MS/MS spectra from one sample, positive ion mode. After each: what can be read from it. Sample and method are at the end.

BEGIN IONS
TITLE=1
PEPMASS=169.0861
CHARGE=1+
169.087 25 C9H13O3+ precursor
151.076 11 C9H11O2+ loss of H2O
150.055 4
146.867 4
146.030 17
128.019 8
127.076 22 C7H11O2+ loss of C2H2O
123.081 48
118.035 5
111.044 41 C6H7O2+ loss of C3H6O
110.068 5
109.101 8
109.065 100 C7H9O+ loss of C2H4O2
107.086 5 C8H11+ loss of CH2O3
99.081 7 C6H11O+ loss of C3H2O2
89.059 6 C4H9O2+ loss of C5H4O
81.070 26 C6H9+ loss of C3H4O3
79.055 5 C6H7+ loss of C3H6O3
69.034 4 C4H5O+
END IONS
Composition C9H13O3+; not identified further. Retention 328 s.

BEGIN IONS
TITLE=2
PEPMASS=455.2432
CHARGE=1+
419.222 7 C27H31O4+ loss of 2 H2O
339.197 10 C22H27O3+
330.184 4
313.176 11
312.172 100 C20H24O3+•
311.164 7 C20H23O3+
297.149 36 C19H21O3+
294.161 4
288.135 7
287.130 3
285.149 19 C18H21O3+
283.134 5 C18H19O3+
270.125 31 C17H18O3+•
269.152 4
269.118 22 C17H17O3+
255.102 7 C16H15O3+
251.107 4
241.123 30 C16H17O2+
213.092 5 C14H13O2+
179.071 11 C10H11O3+
135.081 4 C9H11O+
97.065 6 C6H9O+
END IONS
Tentative composition C27H35O6+. Retention 329 s.

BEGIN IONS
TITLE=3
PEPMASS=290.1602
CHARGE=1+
255.123 5 C13H19O5+ loss of H2O + NH3
227.129 18 C12H19O4+ loss of CH5NO2
219.102 6 C13H15O3+ loss of H9NO3
209.118 5 C12H17O3+ loss of CH7NO3
191.110 5
185.117 6 C10H17O3+
169.086 100 C9H13O3+
167.107 15 C10H15O2+
157.122 7 C9H17O2+
139.112 15 C9H15O+
127.076 37 C7H11O2+
123.117 8 C9H15+
123.081 17
121.101 10 C9H13+
113.060 6 C6H9O2+
111.044 16 C6H7O2+
109.065 15 C7H9O+
101.060 24 C5H9O2+
99.080 7 C6H11O+
99.044 8 C5H7O2+
97.065 18 C6H9O+
95.086 7 C7H11+
END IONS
Composition C13H24NO6+; not identified further. Retention 331 s.

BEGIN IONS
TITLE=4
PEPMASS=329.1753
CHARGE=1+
329.175 16 C20H25O4+ precursor
287.128 4 C17H19O4+ loss of C3H6
259.133 2
255.121 5
241.123 3
197.079 3
183.063 4
179.071 7 C10H11O3+
166.095 6
165.091 100 C10H13O2+
151.076 11 C9H11O2+
147.081 3
137.097 5 C9H13O+
137.059 6 C8H9O2+
123.081 6
123.043 8
119.086 2
109.101 3
109.065 2
107.967 4
107.086 3
97.065 3
END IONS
Composition C20H25O4+; not identified further. Retention 336 s.

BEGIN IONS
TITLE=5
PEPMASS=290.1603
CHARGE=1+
237.113 6 C13H17O4+ loss of 2 H2O + NH3
227.128 21 C12H19O4+ loss of CH5NO2
209.117 7 C12H17O3+ loss of CH7NO3
191.107 7 C12H15O2+ loss of CH9NO4
185.118 6 C10H17O3+
170.090 8
169.086 100 C9H13O3+
167.107 17 C10H15O2+
139.112 22 C9H15O+
127.076 35 C7H11O2+
123.081 15
121.102 15 C9H13+
115.076 6 C6H11O2+
113.060 10 C6H9O2+
111.045 17 C6H7O2+
109.065 16 C7H9O+
107.086 6 C8H11+
101.060 27 C5H9O2+
99.081 6 C6H11O+
99.044 11 C5H7O2+
97.065 17 C6H9O+
95.086 13 C7H11+
END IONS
Ion C13H24NO6+, likely [M+NH4]+ of C13H20O6; structure open. Retention 343 s.
Candidates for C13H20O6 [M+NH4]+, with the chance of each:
6,8-dioxotridecanedioic acid, O=C(O)CCCCC(=O)CC(=O)CCCCC(=O)O (0.05)
CCC1CC(=O)OC(C)CC(=O)OC(C)CC(=O)O1 (0.03)
CC(C)(CC(=O)CC(=O)CC(C)(C)C(=O)O)C(=O)O (in silico) (0.03)
not listed (0.89)

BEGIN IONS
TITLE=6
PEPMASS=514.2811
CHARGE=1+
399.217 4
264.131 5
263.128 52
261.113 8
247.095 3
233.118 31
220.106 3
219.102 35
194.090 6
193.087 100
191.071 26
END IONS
Unassigned. Retention 346 s.

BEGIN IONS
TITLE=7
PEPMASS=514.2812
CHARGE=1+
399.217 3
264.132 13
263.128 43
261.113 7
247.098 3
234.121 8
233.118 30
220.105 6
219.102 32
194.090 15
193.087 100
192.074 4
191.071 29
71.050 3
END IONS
Not annotated. Retention 346 s.

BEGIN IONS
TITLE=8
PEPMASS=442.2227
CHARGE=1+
357.147 9
337.142 8
329.170 11
328.167 98 C20H24O4+•
327.159 53 C20H23O4+
313.143 18
311.165 7 C20H23O3+
310.156 7
300.173 11 C19H24O3+•
287.125 10
286.120 100 C17H18O4+•
285.113 68 C17H17O4+
283.169 11 C19H23O2+
282.161 10
271.097 11 C16H15O4+
269.118 6 C17H17O3+
267.102 7 C17H15O3+
258.125 5
244.073 12 C14H12O4+•
243.066 30 C14H11O4+
203.106 5 C13H15O2+
97.029 90 C5H5O2+
END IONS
Ion C25H32NO6+, likely [M+NH4]+ of C25H28O6; structure open. Retention 348 s.

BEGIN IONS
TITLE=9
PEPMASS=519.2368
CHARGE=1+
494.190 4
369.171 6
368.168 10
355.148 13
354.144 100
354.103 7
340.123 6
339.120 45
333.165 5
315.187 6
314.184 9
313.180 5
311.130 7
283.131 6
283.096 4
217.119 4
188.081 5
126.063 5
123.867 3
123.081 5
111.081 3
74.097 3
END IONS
No confident match or formula. Retention 353 s.

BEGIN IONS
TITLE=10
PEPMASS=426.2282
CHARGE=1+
426.228 100 C25H32NO5+ precursor
384.181 20 C22H26NO5+ loss of C3H6
383.185 5 C23H27O5+ loss of C2H5N
262.144 14 C15H20NO3+
234.150 5
220.097 5 C12H14NO3+
216.139 4 C14H18NO+
206.155 4 C13H20NO+
206.081 12 C11H12NO3+
192.102 4 C11H14NO2+
190.087 4 C11H12NO2+
184.097 12 C9H14NO3+
183.065 4 C9H11O4+
180.102 4 C10H14NO2+
178.087 9 C10H12NO2+
166.087 10 C9H12NO2+
165.055 48 C9H9O3+
138.092 4 C8H12NO+
123.081 6
123.043 4
83.049 15 C5H7O+
55.055 4 C4H7+
END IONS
Tentative composition C25H32NO5+. Retention 354 s.

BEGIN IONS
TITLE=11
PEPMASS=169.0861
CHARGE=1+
169.086 29 C9H13O3+ precursor
146.030 23
128.019 8
127.076 19 C7H11O2+ loss of C2H2O
123.081 52
118.036 9
112.949 5
111.044 25 C6H7O2+ loss of C3H6O
109.101 8
109.065 100 C7H9O+ loss of C2H4O2
95.086 9 C7H11+ loss of C2H2O3
89.060 9 C4H9O2+ loss of C5H4O
81.070 40 C6H9+ loss of C3H4O3
75.956 5
END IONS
Composition C9H13O3+; not identified further. Retention 357 s.

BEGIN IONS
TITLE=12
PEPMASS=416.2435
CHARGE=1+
382.206 10
381.206 25 C24H29O4+ loss of H2O + NH3
362.155 7
353.213 13 C23H29O3+ loss of CH5NO2
340.164 10
339.159 77 C21H23O4+ loss of C3H11NO
338.151 100 C21H22O4+•
311.164 29 C20H23O3+
309.149 29
297.113 40
287.129 10
247.133 26 C15H19O3+
203.143 13 C14H19O+
177.092 14 C11H13O2+
168.929 6
161.097 40 C11H13O+
119.086 14 C9H11+
71.050 18 C4H7O+
END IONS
Ion C24H34NO5+, likely [M+NH4]+ of C24H30O5; structure open. Retention 361 s.

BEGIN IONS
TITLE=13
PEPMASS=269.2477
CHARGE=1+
233.227 8 C17H29+ loss of 2 H2O
191.180 28 C14H23+ loss of C3H10O2
177.164 12
163.148 20
151.148 15 C11H19+
149.133 25
137.133 36 C10H17+
135.118 30 C10H15+
127.112 17 C8H15O+
123.117 75 C9H15+
121.102 17 C9H13+
111.117 14 C8H15+
109.101 100 C8H13+
107.086 13 C8H11+
97.101 20 C7H13+
95.086 41 C7H11+
85.065 16 C5H9O+
83.086 24 C6H11+
81.070 19 C6H9+
69.070 63 C5H9+
67.055 7 C5H7+
55.055 10 C4H7+
END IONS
Ion C17H33O2+, likely [M+H]+ of C17H32O2; structure open. Retention 363 s.
Candidates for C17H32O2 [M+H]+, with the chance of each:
CC(O)CC1C(C)(O)CCC2C(C)(C)CCCC21C (0.16)
not listed (0.84)

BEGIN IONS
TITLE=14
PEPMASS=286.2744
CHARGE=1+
269.248 12 C17H33O2+ loss of NH3
233.227 22 C17H29+ loss of 2 H2O + NH3
193.196 12 C14H25+ loss of C3H11NO2
191.180 38 C14H23+ loss of C3H13NO2
177.164 21
163.148 31
151.148 14 C11H19+
149.133 32 C11H17+
137.133 55 C10H17+
135.117 21 C10H15+
127.112 34 C8H15O+
123.117 89 C9H15+
121.101 19 C9H13+
111.117 31 C8H15+
109.101 100 C8H13+
107.086 13 C8H11+
97.101 22 C7H13+
95.086 33 C7H11+
85.065 13 C5H9O+
83.086 30 C6H11+
81.070 13 C6H9+
69.070 54 C5H9+
END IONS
Ion C17H36NO2+, likely [M+NH4]+ of C17H32O2; structure open. Retention 363 s.

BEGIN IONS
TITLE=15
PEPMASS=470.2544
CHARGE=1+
453.227 38 C27H33O6+ loss of NH3
411.219 36
411.171 49
408.226 18
407.222 99 C26H31O4+ loss of CH5NO2
393.165 17
389.210 20
369.172 19 C25H23NO2+•
365.175 100 C23H25O4+
323.128 14 C20H19O4+
315.159 64 C19H23O4+
289.144 45 C17H21O4+
287.164 32 C18H23O3+
273.112 25 C16H17O4+
261.149 16 C16H21O3+
259.170 15 C17H23O2+
247.098 24 C14H15O4+
245.154 17 C16H21O2+
245.119 25 C15H17O3+
217.122 13 C14H17O2+
203.107 14 C13H15O2+
165.055 15 C9H9O3+
END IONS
Ion C27H36NO6+, likely [M+NH4]+ of C27H32O6; structure open. Retention 364 s.

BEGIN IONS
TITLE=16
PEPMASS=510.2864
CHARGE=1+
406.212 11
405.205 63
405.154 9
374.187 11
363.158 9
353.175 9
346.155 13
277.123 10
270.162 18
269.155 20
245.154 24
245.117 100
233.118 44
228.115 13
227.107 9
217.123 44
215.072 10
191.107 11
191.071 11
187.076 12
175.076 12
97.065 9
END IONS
No annotation. Retention 364 s.

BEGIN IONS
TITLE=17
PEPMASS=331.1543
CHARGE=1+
290.148 13
289.144 100 C17H21O4+ loss of C2H2O
271.133 12 C17H19O3+ loss of C2H4O2
261.149 21 C16H21O3+ loss of C3H2O2
247.096 8
245.117 7 C15H17O3+ loss of C4H6O2
243.138 6 C16H19O2+ loss of C3H4O3
229.086 6 C14H13O3+
219.102 13 C13H15O3+
217.123 6 C14H17O2+
209.082 4
205.087 7 C12H13O3+
203.071 4 C12H11O3+
201.092 6 C13H13O2+
191.107 6 C12H15O2+
177.092 6 C11H13O2+
177.055 6 C10H9O3+
169.086 7 C9H13O3+
165.091 6 C10H13O2+
161.060 5 C10H9O2+
149.060 39 C9H9O2+
83.050 4 C5H7O+
END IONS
Composition C19H23O5+; not identified further. Retention 367 s.

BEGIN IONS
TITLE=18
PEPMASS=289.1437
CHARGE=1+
289.144 49 C17H21O4+ precursor
271.134 21 C17H19O3+ loss of H2O
261.148 27 C16H21O3+ loss of CO
227.128 20
219.102 28 C13H15O3+ loss of C4H6O
205.086 19 C12H13O3+ loss of C5H8O
203.071 21 C12H11O3+ loss of C5H10O
191.107 16 C12H15O2+ loss of C5H6O2
169.086 100 C9H13O3+
167.107 21 C10H15O2+
139.112 24 C9H15O+
127.076 41 C7H11O2+
123.081 22
121.101 26 C9H13+
121.065 19 C8H9O+
113.060 24 C6H9O2+
111.044 19 C6H7O2+
109.065 22 C7H9O+
101.060 29 C5H9O2+
99.044 23 C5H7O2+
97.065 39 C6H9O+
95.086 16 C7H11+
END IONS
Composition C17H21O4+; not identified further. May be an in-source fragment of scan 15. Retention 368 s.

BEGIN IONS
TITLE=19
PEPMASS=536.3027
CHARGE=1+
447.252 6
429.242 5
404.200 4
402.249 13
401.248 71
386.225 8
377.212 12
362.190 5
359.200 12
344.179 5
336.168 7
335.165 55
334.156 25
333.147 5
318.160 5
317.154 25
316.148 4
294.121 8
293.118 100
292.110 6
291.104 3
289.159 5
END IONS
No confident match or formula. Retention 368 s.

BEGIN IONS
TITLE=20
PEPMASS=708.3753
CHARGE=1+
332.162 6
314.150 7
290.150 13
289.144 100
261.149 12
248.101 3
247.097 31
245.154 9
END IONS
Unassigned. Retention 370 s.

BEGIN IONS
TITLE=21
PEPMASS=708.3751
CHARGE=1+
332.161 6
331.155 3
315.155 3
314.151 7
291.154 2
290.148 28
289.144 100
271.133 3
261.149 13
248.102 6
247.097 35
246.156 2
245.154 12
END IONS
No confident match or formula. Retention 371 s.

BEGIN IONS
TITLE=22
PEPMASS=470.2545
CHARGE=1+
365.176 6 C23H25O4+
329.171 16
328.167 100 C20H24O4+•
327.160 18 C20H23O4+
313.144 16 C19H21O4+
311.164 9 C20H23O3+
300.173 11 C19H24O3+•
287.126 11
286.120 45 C17H18O4+•
285.113 28 C17H17O4+
283.170 10 C19H23O2+
282.161 9
269.119 5 C17H17O3+
267.102 6 C17H15O3+
245.081 5 C14H13O4+
244.074 6
243.065 11 C14H11O4+
241.121 4
125.060 67 C7H9O2+
97.065 74 C6H9O+
81.070 17 C6H9+
79.055 18 C6H7+
END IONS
Ion C27H36NO6+, likely [M+NH4]+ of C27H32O6; structure open. Retention 376 s.

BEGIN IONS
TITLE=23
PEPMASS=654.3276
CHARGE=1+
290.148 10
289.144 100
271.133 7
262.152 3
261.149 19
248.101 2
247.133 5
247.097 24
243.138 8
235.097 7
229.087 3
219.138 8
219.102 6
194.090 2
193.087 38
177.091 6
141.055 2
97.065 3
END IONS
Unknown. Retention 377 s.

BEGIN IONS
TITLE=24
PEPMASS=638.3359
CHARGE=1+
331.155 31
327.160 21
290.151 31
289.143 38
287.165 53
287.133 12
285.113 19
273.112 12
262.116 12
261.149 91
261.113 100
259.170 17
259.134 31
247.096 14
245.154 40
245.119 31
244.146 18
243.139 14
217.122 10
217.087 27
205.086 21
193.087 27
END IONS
Not annotated. Retention 377 s.

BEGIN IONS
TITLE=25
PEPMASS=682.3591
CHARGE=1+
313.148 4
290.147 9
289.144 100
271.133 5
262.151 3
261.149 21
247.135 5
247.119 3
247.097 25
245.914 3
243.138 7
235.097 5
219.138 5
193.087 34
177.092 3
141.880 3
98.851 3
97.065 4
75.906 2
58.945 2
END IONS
Unknown. Retention 378 s.

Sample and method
Species: Homo sapiens
MS platform: Q Exactive
Preparation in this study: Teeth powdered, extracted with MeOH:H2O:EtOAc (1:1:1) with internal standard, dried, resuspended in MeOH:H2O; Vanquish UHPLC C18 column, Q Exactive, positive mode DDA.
Treatment: peroxymonosulfate bleaching
Method: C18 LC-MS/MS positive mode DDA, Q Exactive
Material: tooth crown (enamel and dentin)
Data set: phase 3 300 human teeth samples
Accession: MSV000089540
